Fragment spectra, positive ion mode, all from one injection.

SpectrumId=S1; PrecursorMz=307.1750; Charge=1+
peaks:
231.0649, Intensität 4
202.1073, Intensität 9
174.9729, Intensität 3
167.0231, Intensität 5
159.0007, Intensität 3
145.0489, Intensität 11 [C6H9O4+]
143.0952, Intensität 3
135.0834, Intensität 4
131.0027, Intensität 3
127.1114, Intensität 24 [C8H15O+]
127.0396, Intensität 12
119.0877, Intensität 4
110.1035, Intensität 4
109.1006, Intensität 100 [C8H13+]
109.0645, Intensität 4 [C7H9O+]
109.0288, Intensität 7 [C6H5O2+]
107.0847, Intensität 8 [C8H11+]
97.0299, Intensität 13
85.0290, Intensität 24 [C4H5O2+]
83.0854, Intensität 14 [C6H11+]
81.0695, Intensität 10 [C6H9+]
67.0538, Intensität 19 [C5H7+]
$$$$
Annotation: Ion formula C14H27O7+; adduct and structure open. Eluted at 2.9 min.

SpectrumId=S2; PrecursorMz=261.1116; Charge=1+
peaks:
217.1219, Intensität 11 [C14H17O2+]
199.1107, Intensität 46 [C14H15O+]
184.0885, Intensität 15 [C13H12O+•]
171.1161, Intensität 44 [C13H15+]
157.0990, Intensität 14
156.0927, Intensität 77 [C12H12+•]
155.0851, Intensität 20 [C12H11+]
149.0115, Intensität 12
143.0849, Intensität 28 [C11H11+]
142.0741, Intensität 12
141.0686, Intensität 20 [C11H9+]
135.0798, Intensität 21 [C9H11O+]
131.0853, Intensität 17 [C10H11+]
129.0681, Intensität 12
128.0625, Intensität 11 [C10H8+•]
123.0799, Intensität 100 [C8H11O+]
121.0641, Intensität 11 [C8H9O+]
119.0854, Intensität 19 [C9H11+]
108.0558, Intensität 16 [C7H8O+•]
107.0851, Intensität 18 [C8H11+]
105.0696, Intensität 23 [C8H9+]
95.0495, Intensität 19 [C6H7O+]
$$$$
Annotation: Ion formula C15H17O4+; adduct and structure open. Eluted at 1.9 min.

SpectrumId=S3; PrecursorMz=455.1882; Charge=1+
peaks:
455.1885, Intensität 100 [C20H32NaO10+ precursor]
453.1716, Intensität 12
327.1118, Intensität 3
294.1399, Intensität 10
293.1354, Intensität 62 [C14H22NaO5+]
291.1224, Intensität 6
291.0847, Intensität 3 [C13H16NaO6+]
283.1167, Intensität 3 [C14H19O6+]
275.1245, Intensität 12 [C14H20NaO4+]
236.0850, Intensität 3
231.1354, Intensität 6 [C13H20NaO2+]
204.0558, Intensität 5
203.0504, Intensität 21
185.0422, Intensität 4 [C6H10NaO5+]
133.0977, Intensität 3
$$$$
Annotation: Likely formula C20H32O10 ([M+Na]+, ion C20H32NaO10+). Eluted at 3.7 min.

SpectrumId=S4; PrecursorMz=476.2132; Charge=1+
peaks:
437.1736, Intensität 9
279.1207, Intensität 10 [C15H19O5+]
262.1164, Intensität 18
261.1111, Intensität 65 [C15H17O4+]
243.0995, Intensität 18 [C15H15O3+]
233.1171, Intensität 10 [C14H17O3+]
218.1250, Intensität 12
217.1216, Intensität 73 [C14H17O2+]
216.1103, Intensität 6
215.1063, Intensität 35 [C14H15O2+]
200.1151, Intensität 23
199.1112, Intensität 100 [C14H15O+]
197.0937, Intensität 11
189.1272, Intensität 21 [C13H17O+]
187.1112, Intensität 7 [C13H15O+]
173.0943, Intensität 8
171.1160, Intensität 26 [C13H15+]
124.0838, Intensität 7
123.0797, Intensität 40 [C8H11O+]
111.0437, Intensität 7 [C6H7O2+]
95.0487, Intensität 6 [C6H7O+]
85.0288, Intensität 9 [C4H5O2+]
$$$$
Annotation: Likely formula C21H30O11 ([M+NH4]+, ion C21H34NO11+). Eluted at 1.9 min.
Ranked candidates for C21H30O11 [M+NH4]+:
- CC(C=CC1(O)C2(C)CC(OC3OC(CO)C(O)C(O)C3O)CC1(C)C(=O)O2)=CC(=O)O 0.20
- CC1C(OC2OC(CO)C(O)C(O)C2O)CCC2(C)C(O)c3ccoc3C(O)(C(=O)O)C12 0.15
- CC(C=CC1(O)C2(C)CC(OCC3OC(O)C(O)C(O)C3O)CC1(C)C(=O)O2)=CC(=O)O 0.14
- something else 0.51

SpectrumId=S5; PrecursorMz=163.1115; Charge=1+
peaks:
163.1106, Intensität 98 [C11H15O+ precursor]
149.0906, Intensität 5
148.0874, Intensität 84 [C10H12O+•]
147.0799, Intensität 100 [C10H11O+]
135.0813, Intensität 20
134.0676, Intensität 14
133.0635, Intensität 34 [C9H9O+]
130.0730, Intensität 5
105.0681, Intensität 8
105.0421, Intensität 5
91.0527, Intensität 7
$$$$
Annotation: Ion formula C11H15O+; adduct and structure open. Eluted at 3.6 min.

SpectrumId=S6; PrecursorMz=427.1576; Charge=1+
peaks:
427.1575, Intensität 100 [C18H28NaO10+ precursor]
341.0923, Intensität 4
323.0814, Intensität 3
315.1125, Intensität 2
299.0790, Intensität 6
297.0991, Intensität 4
281.0698, Intensität 4
273.0999, Intensität 5
267.1191, Intensität 3 [C12H20NaO5+]
266.1062, Intensität 3
265.1037, Intensität 19 [C12H18NaO5+]
257.0706, Intensität 3
255.0906, Intensität 3
222.0610, Intensität 2
204.0542, Intensität 2
203.0524, Intensität 22 [C6H12NaO6+]
185.0416, Intensität 6 [C6H10NaO5+]
177.0061, Intensität 2
158.9953, Intensität 2
143.0303, Intensität 2 [C4H8NaO4+]
97.0278, Intensität 2 [C5H5O2+]
85.0293, Intensität 4
$$$$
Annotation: Likely formula C18H28O10 ([M+Na]+, ion C18H28NaO10+). Eluted at 3.2 min.

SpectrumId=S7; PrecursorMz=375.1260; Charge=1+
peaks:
375.1265, Intensität 100 [C14H24NaO10+ precursor]
321.0892, Intensität 3
303.0765, Intensität 4
241.1054, Intensität 5 [C12H17O5+]
237.0303, Intensität 2
219.0193, Intensität 2
215.0503, Intensität 2
199.0924, Intensität 15 [C8H16NaO4+]
199.0211, Intensität 6 [C6H8NaO6+]
195.0517, Intensität 6
186.9902, Intensität 3
177.0430, Intensität 4
168.9810, Intensität 2
167.0215, Intensität 2
164.0453, Intensität 3 [C9H8O3+•]
163.0378, Intensität 21 [C9H7O3+]
163.0016, Intensität 4
159.1008, Intensität 2 [C8H15O3+]
149.0125, Intensität 3
145.0236, Intensität 2
141.0193, Intensität 2
135.0442, Intensität 4 [C8H7O2+]
$$$$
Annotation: Likely formula C14H24O10 ([M+Na]+, ion C14H24NaO10+). Eluted at 2.6 min.

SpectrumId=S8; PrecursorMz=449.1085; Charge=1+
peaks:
304.0534, Intensität 16
303.0495, Intensität 100 [C15H11O7+]
291.1196, Intensität 14
289.0722, Intensität 5
287.1143, Intensität 3
287.0530, Intensität 4
251.1278, Intensität 6
233.1172, Intensität 9 [C14H17O3+]
216.1104, Intensität 3
215.1060, Intensität 11 [C14H15O2+]
205.1223, Intensität 5 [C13H17O2+]
203.0538, Intensität 5 [C8H11O6+]
197.0944, Intensität 6 [C14H13O+]
191.1059, Intensität 7 [C12H15O2+]
187.1105, Intensität 13 [C13H15O+]
173.0962, Intensität 7 [C12H13O+]
163.1116, Intensität 13 [C11H15O+]
159.1179, Intensität 4
145.1020, Intensität 6
137.0588, Intensität 3
135.1174, Intensität 3
85.0283, Intensität 5 [C4H5O2+]
$$$$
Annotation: Ion formula C21H21O11+; adduct and structure open. Likely class: Flavonoids. Eluted at 3.5 min.

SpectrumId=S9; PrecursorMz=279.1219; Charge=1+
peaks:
215.1057, Intensität 35 [C14H15O2+]
199.1103, Intensität 79 [C14H15O+]
187.1106, Intensität 23 [C13H15O+]
184.0879, Intensität 21 [C13H12O+•]
173.0946, Intensität 18 [C12H13O+]
172.0890, Intensität 20
171.1163, Intensität 72 [C13H15+]
159.1166, Intensität 21 [C12H15+]
159.0785, Intensität 18
157.0975, Intensität 19
156.0927, Intensität 88 [C12H12+•]
145.1004, Intensität 21 [C11H13+]
143.0849, Intensität 23 [C11H11+]
142.0754, Intensität 22
141.0694, Intensität 20 [C11H9+]
135.0799, Intensität 30 [C9H11O+]
131.0845, Intensität 21 [C10H11+]
129.0681, Intensität 18
123.0802, Intensität 100 [C8H11O+]
119.0859, Intensität 25 [C9H11+]
107.0843, Intensität 21 [C8H11+]
105.0679, Intensität 23
$$$$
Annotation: Likely formula C15H18O5 ([M+H]+, ion C15H19O5+). Eluted at 1.9 min.

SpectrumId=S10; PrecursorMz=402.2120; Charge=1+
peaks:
402.2074, Intensität 13 [C19H32NO8+ precursor]
228.1187, Intensität 6
203.1145, Intensität 9
202.1074, Intensität 100 [C9H16NO4+]
191.0213, Intensität 13 [C9H5NO4+•]
189.0072, Intensität 5
167.0219, Intensität 7
145.0490, Intensität 46 [C6H9O4+]
133.0648, Intensität 7 [C9H9O+]
123.1159, Intensität 23 [C9H15+]
102.0931, Intensität 10
99.0456, Intensität 5
84.0827, Intensität 5
$$$$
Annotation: Likely formula C19H31NO8 ([M+H]+, ion C19H32NO8+). Likely class: Carboxylic acids and derivatives. Eluted at 2.3 min.
Ranked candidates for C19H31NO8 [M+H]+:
- CC1(C)CC(OC(=O)CCC(=O)O)CC(C)(C)N1CCOC(=O)CCC(=O)O (in silico) 0.22
- something else 0.78

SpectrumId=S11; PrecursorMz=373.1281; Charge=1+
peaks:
373.1265, Intensität 13 [C20H21O7+ precursor]
343.1177, Intensität 7 [C19H19O6+]
221.0808, Intensität 9 [C12H13O4+]
209.1502, Intensität 10
203.0682, Intensität 10
191.1424, Intensität 21
177.1624, Intensität 10
177.0525, Intensität 17
175.0745, Intensität 25 [C11H11O2+]
165.1262, Intensität 8
159.0418, Intensität 11
153.0545, Intensität 19 [C8H9O3+]
151.1115, Intensität 14 [C10H15O+]
151.0387, Intensität 97 [C8H7O3+]
137.0948, Intensität 26 [C9H13O+]
137.0599, Intensität 100 [C8H9O2+]
133.1005, Intensität 11 [C10H13+]
131.0480, Intensität 12 [C9H7O+]
123.1158, Intensität 8 [C9H15+]
122.0357, Intensität 7
121.1006, Intensität 12 [C9H13+]
85.0290, Intensität 10 [C4H5O2+]
$$$$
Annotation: Likely formula C20H20O7 ([M+H]+, ion C20H21O7+). Eluted at 3.4 min.
Ranked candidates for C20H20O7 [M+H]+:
- COc1cc(C2OC(=O)C3C(c4ccc(O)c(OC)c4)OCC23)ccc1O 0.10
- COc1cc(C2OC(c3ccc(O)c(OC)c3)C3C(=O)OCC23)ccc1O 0.06
- COc1cc(CC2C(=O)OCC2C(=O)c2ccc(O)c(OC)c2)ccc1O 0.06
- something else 0.78

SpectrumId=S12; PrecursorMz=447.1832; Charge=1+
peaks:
447.1833, Intensität 100 [C18H32NaO11+ precursor]
407.1193, Intensität 2
386.1863, Intensität 2
385.1805, Intensität 7 [C17H30NaO8+]
373.1482, Intensität 4 [C17H25O9+]
286.1347, Intensität 6
285.1306, Intensität 40 [C12H22NaO6+]
267.1189, Intensität 8 [C12H20NaO5+]
223.1304, Intensität 8 [C11H20NaO3+]
211.0996, Intensität 4
204.0569, Intensität 4
203.0514, Intensität 15 [C6H12NaO6+]
$$$$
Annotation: Likely formula C18H32O11 ([M+Na]+, ion C18H32NaO11+). Eluted at 2.8 min.

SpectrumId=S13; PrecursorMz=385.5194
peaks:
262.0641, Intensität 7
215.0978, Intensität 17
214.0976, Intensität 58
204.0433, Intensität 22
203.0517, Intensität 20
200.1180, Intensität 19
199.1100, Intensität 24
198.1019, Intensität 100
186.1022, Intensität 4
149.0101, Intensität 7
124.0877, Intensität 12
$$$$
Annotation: Unknown. Eluted at 4.4 min.

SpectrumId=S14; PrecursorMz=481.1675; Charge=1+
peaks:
481.1685, Intensität 100 [C21H30NaO11+ precursor]
439.1840, Intensität 4
438.1795, Intensität 13
437.1778, Intensität 57 [C20H30NaO9+]
419.1667, Intensität 4 [C20H28NaO8+]
309.1007, Intensität 2
275.1259, Intensität 4
257.1163, Intensität 2 [C16H17O3+]
217.1249, Intensität 3
199.1136, Intensität 2
$$$$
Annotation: Likely formula C21H30O11 ([M+Na]+, ion C21H30NaO11+). Eluted at 1.9 min.

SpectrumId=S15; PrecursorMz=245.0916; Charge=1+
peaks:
227.0808, Intensität 4
200.0700, Intensität 6 [C12H10NO2+]
186.0735, Intensität 6
185.0707, Intensität 62 [C11H9N2O+]
184.0776, Intensität 3
182.0587, Intensität 3
167.0570, Intensität 12 [C8H9NO3+•]
160.0919, Intensität 10
159.0917, Intensität 100 [C10H11N2+]
158.0830, Intensität 21 [C10H10N2+•]
158.0605, Intensität 4
157.0760, Intensität 21 [C10H9N2+]
156.0763, Intensität 4
143.0699, Intensität 4
142.0647, Intensität 21 [C10H8N+]
133.0824, Intensität 7
132.0803, Intensität 64 [C9H10N+]
130.0635, Intensität 32
129.0712, Intensität 3
118.0642, Intensität 4
117.0558, Intensität 7
115.0527, Intensität 9
$$$$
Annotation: Ion formula C13H13N2O3+; adduct and structure open. Likely class: Indoles and derivatives. Eluted at 3.1 min.

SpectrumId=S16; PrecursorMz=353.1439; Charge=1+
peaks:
177.1117, Intensität 9 [C8H17O4+]
164.0414, Intensität 6
163.0384, Intensität 100 [C9H7O3+]
160.1049, Intensität 3
159.1008, Intensität 31 [C8H15O3+]
159.0297, Intensität 3
145.0280, Intensität 13 [C9H5O2+]
141.0177, Intensität 14 [C6H5O4+]
135.0431, Intensität 17 [C8H7O2+]
117.0326, Intensität 4 [C8H5O+]
85.0651, Intensität 4
$$$$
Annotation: Likely formula C14H24O10 ([M+H]+, ion C14H25O10+). Eluted at 2.6 min.

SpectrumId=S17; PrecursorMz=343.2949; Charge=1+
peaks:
241.2345, Intensität 17
240.2324, Intensität 100 [C15H30NO+]
183.1743, Intensität 10 [C12H23O+]
167.0219, Intensität 6
130.9997, Intensität 5
109.1007, Intensität 5 [C8H13+]
85.1012, Intensität 4 [C6H13+]
$$$$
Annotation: Ion formula C19H39N2O3+; adduct and structure open. Likely class: Carboxylic acids and derivatives. Eluted at 5.2 min.

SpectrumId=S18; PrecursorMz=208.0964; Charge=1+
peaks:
149.0813, Intensität 3
148.0755, Intensität 53 [C9H10NO+]
131.0692, Intensität 9
130.0642, Intensität 100 [C9H8N+]
130.0347, Intensität 3
121.0823, Intensität 3
120.0809, Intensität 15 [C8H10N+]
120.0435, Intensität 24 [C7H6NO+]
119.0709, Intensität 4
118.0655, Intensität 8 [C8H8N+]
106.0643, Intensität 9 [C7H8N+]
103.0553, Intensität 4
$$$$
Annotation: Likely formula C11H13NO3 ([M+H]+, ion C11H14NO3+). Eluted at 4.2 min.

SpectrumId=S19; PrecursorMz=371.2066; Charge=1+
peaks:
209.1528, Intensität 96 [C13H21O2+]
191.1427, Intensität 47 [C13H19O+]
175.0753, Intensität 11 [C11H11O2+]
166.1321, Intensität 11
165.1279, Intensität 80 [C11H17O+]
163.1460, Intensität 12
151.1114, Intensität 36 [C10H15O+]
151.0380, Intensität 93 [C8H7O3+]
149.1326, Intensität 42 [C11H17+]
149.0967, Intensität 12
145.0493, Intensität 13 [C6H9O4+]
138.0624, Intensität 17
137.0949, Intensität 89 [C9H13O+]
137.0596, Intensität 100 [C8H9O2+]
135.0797, Intensität 27 [C9H11O+]
133.1008, Intensität 90 [C10H13+]
131.0483, Intensität 20 [C9H7O+]
121.1004, Intensität 20 [C9H13+]
109.0643, Intensität 19 [C7H9O+]
107.0862, Intensität 18
102.0912, Intensität 14
85.0293, Intensität 11
$$$$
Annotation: Likely formula C19H30O7 ([M+H]+, ion C19H31O7+). Eluted at 3.4 min.

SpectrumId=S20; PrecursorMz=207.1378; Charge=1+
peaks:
207.1355, Intensität 9 [C13H19O2+ precursor]
189.1267, Intensität 11 [C13H17O+]
165.1267, Intensität 8 [C11H17O+]
161.1324, Intensität 13 [C12H17+]
159.0806, Intensität 12 [C11H11O+]
156.0918, Intensität 8
150.0984, Intensität 8
149.0954, Intensität 90 [C10H13O+]
147.1166, Intensität 10 [C11H15+]
133.1011, Intensität 16 [C10H13+]
131.0844, Intensität 18 [C10H11+]
123.1158, Intensität 11 [C9H15+]
123.0799, Intensität 36 [C8H11O+]
121.0990, Intensität 19
119.0852, Intensität 25 [C9H11+]
117.0714, Intensität 12
107.0840, Intensität 17
105.0693, Intensität 42 [C8H9+]
95.0852, Intensität 100 [C7H11+]
93.0696, Intensität 24 [C7H9+]
91.0544, Intensität 26 [C7H7+]
67.0544, Intensität 14 [C5H7+]
$$$$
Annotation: Ion formula C13H19O2+; adduct and structure open. Eluted at 2.8 min.

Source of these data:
Source given for the study: food metagenome
Acquired on: maXis
This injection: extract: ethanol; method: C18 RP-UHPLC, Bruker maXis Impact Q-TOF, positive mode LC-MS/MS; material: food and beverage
Dataset: Global Foodomics dataset 3500
Accession: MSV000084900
